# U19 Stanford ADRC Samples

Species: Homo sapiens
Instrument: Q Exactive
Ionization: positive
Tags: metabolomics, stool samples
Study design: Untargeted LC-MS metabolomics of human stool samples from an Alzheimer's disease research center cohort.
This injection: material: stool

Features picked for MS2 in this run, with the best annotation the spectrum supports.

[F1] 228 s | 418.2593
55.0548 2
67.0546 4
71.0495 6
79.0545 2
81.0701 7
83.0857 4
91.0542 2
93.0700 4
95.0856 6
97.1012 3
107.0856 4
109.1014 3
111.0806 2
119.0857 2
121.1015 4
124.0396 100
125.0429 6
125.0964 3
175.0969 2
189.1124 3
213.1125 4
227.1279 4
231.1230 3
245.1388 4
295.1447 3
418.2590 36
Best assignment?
Formula only (level 4): ion C24H36NO5+; adduct uncertain.
Peak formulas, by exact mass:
- 418.2590 precursor
- 245.1388 C12H21O5+
- 227.1279 C12H19O4+
- 124.0396 C6H6NO2+
- 121.1015 C9H13+
- 107.0856 C8H11+
- 95.0856 C7H11+
- 93.0700 C7H9+
- 83.0857 C6H11+
- 81.0701 C6H9+
- 71.0495 C4H7O+
- 67.0546 C5H7+

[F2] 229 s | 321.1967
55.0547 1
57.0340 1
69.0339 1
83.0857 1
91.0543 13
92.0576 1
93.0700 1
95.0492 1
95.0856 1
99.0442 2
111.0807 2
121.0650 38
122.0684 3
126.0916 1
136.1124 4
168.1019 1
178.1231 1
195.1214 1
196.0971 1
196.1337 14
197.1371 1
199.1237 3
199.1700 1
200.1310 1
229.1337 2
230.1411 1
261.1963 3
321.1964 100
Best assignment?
Composition C21H25N2O+; not identified further. Estimated probability 0.99.
Peak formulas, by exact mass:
- 321.1964 precursor
- 229.1337 C14H17N2O+
- 199.1237 C13H15N2+
- 136.1124 C9H14N+
- 121.0650 C8H9O+
- 111.0807 C7H11O+
- 91.0543 C7H7+

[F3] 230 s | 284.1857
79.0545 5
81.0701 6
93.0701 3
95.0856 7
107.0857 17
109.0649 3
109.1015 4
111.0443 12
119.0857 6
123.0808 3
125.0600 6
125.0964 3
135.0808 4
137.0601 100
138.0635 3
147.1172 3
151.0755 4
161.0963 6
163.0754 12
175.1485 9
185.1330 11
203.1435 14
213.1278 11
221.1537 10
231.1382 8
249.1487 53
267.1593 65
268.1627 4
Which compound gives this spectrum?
Likely formula C15H22O4 ([M+NH4]+, ion C15H26NO4+). Estimated probability 0.99.
Peak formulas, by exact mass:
- 267.1593 C15H23O4+
- 249.1487 C15H21O3+
- 231.1382 C15H19O2+
- 221.1537 C14H21O2+
- 213.1278 C15H17O+
- 203.1435 C14H19O+
- 185.1330 C14H17+
- 175.1485 C13H19+
- 151.0755 C9H11O2+
- 137.0601 C8H9O2+
- 125.0600 C7H9O2+
- 119.0857 C9H11+
- 111.0443 C6H7O2+
- 107.0857 C8H11+
- 95.0856 C7H11+
- 81.0701 C6H9+
- 79.0545 C6H7+

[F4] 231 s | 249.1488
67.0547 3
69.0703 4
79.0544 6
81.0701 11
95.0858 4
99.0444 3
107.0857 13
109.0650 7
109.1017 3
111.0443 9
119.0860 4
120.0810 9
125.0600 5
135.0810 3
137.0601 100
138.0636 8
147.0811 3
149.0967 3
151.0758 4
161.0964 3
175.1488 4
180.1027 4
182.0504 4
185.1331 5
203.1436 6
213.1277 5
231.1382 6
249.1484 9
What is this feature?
Composition C15H21O3+; not identified further. Estimated probability 1.00. Co-elutes with F3, which gives this ion as a fragment: possibly formed in the source.
Peak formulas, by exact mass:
- 249.1484 precursor
- 231.1382 C15H19O2+
- 213.1277 C15H17O+
- 203.1436 C14H19O+
- 185.1331 C14H17+
- 175.1488 C13H19+
- 137.0601 C8H9O2+
- 125.0600 C7H9O2+
- 119.0860 C9H11+
- 111.0443 C6H7O2+
- 109.0650 C7H9O+
- 107.0857 C8H11+
- 95.0858 C7H11+
- 81.0701 C6H9+
- 79.0544 C6H7+

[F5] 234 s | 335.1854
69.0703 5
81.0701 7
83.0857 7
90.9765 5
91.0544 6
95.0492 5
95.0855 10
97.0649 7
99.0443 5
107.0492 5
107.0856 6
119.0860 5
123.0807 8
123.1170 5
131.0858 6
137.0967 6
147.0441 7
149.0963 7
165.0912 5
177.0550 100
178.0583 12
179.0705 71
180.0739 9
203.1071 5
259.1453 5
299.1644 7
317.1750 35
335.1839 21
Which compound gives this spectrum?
Composition C19H27O5+; not identified further. Estimated probability 1.00.
Peak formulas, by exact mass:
- 335.1839 precursor
- 317.1750 C19H25O4+
- 299.1644 C19H23O3+
- 203.1071 C13H15O2+
- 179.0705 C10H11O3+
- 177.0550 C10H9O3+
- 165.0912 C10H13O2+
- 149.0963 C10H13O+
- 147.0441 C9H7O2+
- 137.0967 C9H13O+
- 131.0858 C10H11+
- 123.1170 C9H15+
- 123.0807 C8H11O+
- 119.0860 C9H11+
- 107.0856 C8H11+
- 107.0492 C7H7O+
- 99.0443 C5H7O2+
- 97.0649 C6H9O+
- 95.0855 C7H11+
- 95.0492 C6H7O+
- 91.0544 C7H7+
- 83.0857 C6H11+
- 81.0701 C6H9+
- 69.0703 C5H9+

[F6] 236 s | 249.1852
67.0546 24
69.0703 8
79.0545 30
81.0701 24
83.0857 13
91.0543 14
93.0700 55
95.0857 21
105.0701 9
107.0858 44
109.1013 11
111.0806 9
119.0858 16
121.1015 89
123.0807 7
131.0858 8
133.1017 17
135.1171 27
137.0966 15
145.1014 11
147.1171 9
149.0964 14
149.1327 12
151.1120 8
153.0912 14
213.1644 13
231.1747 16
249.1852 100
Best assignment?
Composition C16H25O2+; not identified further. Estimated probability 1.00.
Peak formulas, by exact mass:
- 249.1852 precursor
- 231.1747 C16H23O+
- 213.1644 C16H21+
- 153.0912 C9H13O2+
- 151.1120 C10H15O+
- 149.1327 C11H17+
- 149.0964 C10H13O+
- 147.1171 C11H15+
- 145.1014 C11H13+
- 137.0966 C9H13O+
- 135.1171 C10H15+
- 133.1017 C10H13+
- 131.0858 C10H11+
- 123.0807 C8H11O+
- 121.1015 C9H13+
- 119.0858 C9H11+
- 111.0806 C7H11O+
- 109.1013 C8H13+
- 107.0858 C8H11+
- 105.0701 C8H9+
- 95.0857 C7H11+
- 93.0700 C7H9+
- 91.0543 C7H7+
- 83.0857 C6H11+
- 81.0701 C6H9+
- 79.0545 C6H7+
- 69.0703 C5H9+
- 67.0546 C5H7+

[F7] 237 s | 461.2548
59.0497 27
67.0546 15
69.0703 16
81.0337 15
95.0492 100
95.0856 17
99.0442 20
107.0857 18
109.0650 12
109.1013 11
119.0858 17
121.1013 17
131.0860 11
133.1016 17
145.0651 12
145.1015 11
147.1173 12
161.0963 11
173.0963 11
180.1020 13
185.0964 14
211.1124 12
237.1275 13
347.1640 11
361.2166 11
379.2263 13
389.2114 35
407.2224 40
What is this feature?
Likely formula C26H36O7 ([M+H]+, ion C26H37O7+). Estimated probability 0.94.
Peak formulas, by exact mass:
- 407.2224 C26H31O4+
- 389.2114 C26H29O3+
- 379.2263 C25H31O3+
- 361.2166 C25H29O2+
- 347.1640 C23H23O3+
- 237.1275 C17H17O+
- 211.1124 C15H15O+
- 185.0964 C13H13O+
- 173.0963 C12H13O+
- 161.0963 C11H13O+
- 147.1173 C11H15+
- 145.1015 C11H13+
- 145.0651 C10H9O+
- 133.1016 C10H13+
- 131.0860 C10H11+
- 121.1013 C9H13+
- 119.0858 C9H11+
- 109.1013 C8H13+
- 109.0650 C7H9O+
- 107.0857 C8H11+
- 99.0442 C5H7O2+
- 95.0856 C7H11+
- 95.0492 C6H7O+
- 81.0337 C5H5O+
- 69.0703 C5H9+
- 67.0546 C5H7+
- 59.0497 C3H7O+

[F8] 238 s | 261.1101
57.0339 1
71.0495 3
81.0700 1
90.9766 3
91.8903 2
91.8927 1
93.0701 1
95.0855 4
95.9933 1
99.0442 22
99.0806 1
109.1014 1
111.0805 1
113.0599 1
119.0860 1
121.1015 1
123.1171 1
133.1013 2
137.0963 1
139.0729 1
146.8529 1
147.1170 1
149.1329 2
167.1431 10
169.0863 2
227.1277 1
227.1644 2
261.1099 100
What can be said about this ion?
Likely formula C13H18O4 ([M+Na]+, ion C13H18NaO4+). Likely class: Benzene and substituted derivatives. This ion alone may not settle the call. Estimated probability 0.91.
Peak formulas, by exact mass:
- 261.1099 precursor
- 169.0863 C9H13O3+
- 149.1329 C11H17+
- 147.1170 C11H15+
- 139.0729 C6H12NaO2+
- 137.0963 C9H13O+
- 133.1013 C10H13+
- 123.1171 C9H15+
- 121.1015 C9H13+
- 119.0860 C9H11+
- 113.0599 C6H9O2+
- 111.0805 C7H11O+
- 109.1014 C8H13+
- 99.0806 C6H11O+
- 99.0442 C5H7O2+
- 95.0855 C7H11+
- 93.0701 C7H9+
- 81.0700 C6H9+
- 71.0495 C4H7O+
- 57.0339 C3H5O+
